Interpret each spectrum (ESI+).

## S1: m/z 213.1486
91.054 / 159 C7H7+
93.070 / 146 C7H9+
95.086 / 196 C7H11+
99.044 / 1000 C5H7O2+
103.039 / 206 C4H7O3+
109.101 / 203 C8H13+
119.086 / 253 C9H11+ (loss of C3H10O3)
137.096 / 109 C9H13O+ (loss of C3H8O2)
181.122 / 131 C11H17O2+ (loss of CH4O)
213.148 / 719 precursor
Best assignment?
Composition C12H21O3+; not identified further. Confidence 1.00. RT = 562 s

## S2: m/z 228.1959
81.070 / 414 C6H9+
83.086 / 350 C6H11+
95.085 / 1000 C7H11+
97.101 / 271 C7H13+
109.101 / 654 C8H13+
119.085 / 192 C9H11+
133.101 / 226 C10H13+ (loss of C3H13NO2)
147.117 / 124 C11H15+ (loss of C2H11NO2)
175.148 / 686 C13H19+ (loss of 2 H2O + NH3)
193.159 / 288 C13H21O+ (loss of H2O + NH3)
Annotation?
Composition C13H26NO2+; not identified further. Likely class: Fatty Acyls. Confidence 1.00. RT = 564 s

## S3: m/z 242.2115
81.070 / 152 C6H9+
83.086 / 93 C6H11+
93.070 / 81 C7H9+
95.086 / 238 C7H11+
109.101 / 157 C8H13+
133.101 / 88 C10H13+
175.148 / 129 C13H19+ (loss of CH9NO2)
210.185 / 276 C13H24NO+ (loss of CH4O)
225.185 / 102 C14H25O2+ (loss of NH3)
242.212 / 1000 precursor
What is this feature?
Composition C14H28NO2+; not identified further. Confidence 1.00. RT = 565 s

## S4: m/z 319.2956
95.086 / 44 C7H11+
113.060 / 280 C6H9O2+
114.063 / 170
210.185 / 161
242.212 / 1000 C14H28NO2+ (loss of C3H11NO)
255.243 / 83 C15H31N2O+ (loss of C2H8O2)
Identity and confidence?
Composition C17H39N2O3+; not identified further. Another ion of the same compound would help confirm this. Confidence 0.91. RT = 566 s

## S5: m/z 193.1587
81.070 / 321 C6H9+
95.086 / 463 C7H11+ (loss of C6H10O)
109.101 / 295 C8H13+ (loss of C5H8O)
119.049 / 427
119.086 / 375 C9H11+ (loss of C4H10O)
120.053 / 739
133.101 / 448 C10H13+ (loss of C3H8O)
147.117 / 272 C11H15+ (loss of C2H6O)
175.148 / 967 C13H19+ (loss of H2O)
193.159 / 1000 precursor
Which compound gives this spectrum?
Composition C13H21O+; not identified further. Possibly formed in the source. Confidence 1.00. RT = 566 s

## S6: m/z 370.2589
105.034 / 168 C7H5O+
125.096 / 246 C8H13O+
137.096 / 136 C9H13O+
143.107 / 118 C8H15O2+
149.060 / 1000 C9H9O2+
155.070 / 102 C8H11O3+
187.097 / 372 C9H15O4+
235.170 / 93 C15H23O2+
250.181 / 199 C15H24NO2+
334.235 / 122
Best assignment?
C20H36NO5+; most likely C20H32O5 as [M+NH4]+. No structure assigned. Confidence 0.90. RT = 568 s

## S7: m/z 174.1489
88.039 / 23 C3H6NO2+ (loss of C6H14)
100.112 / 196 C6H14N+ (loss of C3H6O2)
114.091 / 36 C6H12NO+ (loss of C3H8O)
114.128 / 56 C7H16N+ (loss of C2H4O2)
118.086 / 418 C5H12NO2+ (loss of C4H8)
118.123 / 367 C6H16NO+ (loss of C3H4O)
130.159 / 22 C8H20N+ (loss of CO2)
156.139 / 41 C9H18NO+ (loss of H2O)
156.175 / 78
174.149 / 1000 precursor
Best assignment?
C9H20NO2+; most likely C9H19NO2 as [M+H]+. No structure assigned. Confidence 0.92. RT = 569 s

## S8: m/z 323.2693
83.086 / 128 C6H11+
95.086 / 162 C7H11+
109.101 / 118 C8H13+
114.091 / 205 C6H12NO+
126.091 / 135 C7H12NO+
193.159 / 400 C13H21O+
210.185 / 247 C13H24NO+
251.126 / 178
306.243 / 1000 C19H32NO2+ (loss of NH3)
323.270 / 486 precursor
Which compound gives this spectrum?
Composition C19H35N2O2+; not identified further. Confidence 0.96. RT = 570 s

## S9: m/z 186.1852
102.091 / 11 C5H12NO+ (loss of C6H12)
104.079 / 17
130.123 / 101 C7H16NO+ (loss of C4H8)
130.159 / 198 C8H20N+ (loss of C3H4O)
186.185 / 1000 precursor
Annotation?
C11H24NO+; most likely C11H23NO as [M+H]+. No structure assigned. Likely class: Carboxylic acids and derivatives. Confidence 0.99. RT = 571 s.
Candidates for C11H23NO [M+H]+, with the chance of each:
- N,N-dibutylpropanamide, CCCCN(CCCC)C(=O)CC: 20%
- none of these: 80%

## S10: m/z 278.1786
100.076 / 116 C5H10NO+
156.138 / 1000 C9H18NO+
216.142 / 340 C11H22NOS+ (loss of C2H6O2)
What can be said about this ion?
C13H28NO3S+; most likely C13H27NO3S as [M+H]+. No structure assigned. Confidence 0.74. RT = 572 s.
Candidates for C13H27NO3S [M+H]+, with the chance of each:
- CCCCN(CCCC)C(=O)SCCOCCO (in silico): 12%
- none of these: 88%

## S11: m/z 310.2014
149.096 / 109 C10H13O+
191.107 / 241 C12H15O2+
247.169 / 42 C16H23O2+ (loss of CH5NO2)
265.180 / 1000 C16H25O3+ (loss of CH3NO)
275.201 / 77
293.175 / 73 C17H25O4+ (loss of NH3)
293.211 / 58
Identity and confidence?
Composition C17H28NO4+; not identified further. Confidence 0.99. RT = 575 s

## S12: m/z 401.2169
83.049 / 101 C5H7O+
101.060 / 389 C5H9O2+
111.044 / 824 C6H7O2+
129.055 / 738 C6H9O3+
147.065 / 293 C6H11O4+
183.102 / 332 C10H15O3+
201.112 / 1000 C10H17O4+
255.159 / 73 C14H23O4+
401.218 / 53 precursor
What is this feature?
Composition C20H33O8+; not identified further. Likely class: Carboxylic acids and derivatives. Confidence 1.00. RT = 577 s

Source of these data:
Source given for the study: environmental samples
Mass spectrometer: Q Exactive
Study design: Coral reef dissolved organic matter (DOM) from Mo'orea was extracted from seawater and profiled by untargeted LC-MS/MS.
Method: Q Exactive LC-MS/MS, PPL extract
Setting: coral reef, Mo'orea
Material: seawater DOM (PPL extract)
Data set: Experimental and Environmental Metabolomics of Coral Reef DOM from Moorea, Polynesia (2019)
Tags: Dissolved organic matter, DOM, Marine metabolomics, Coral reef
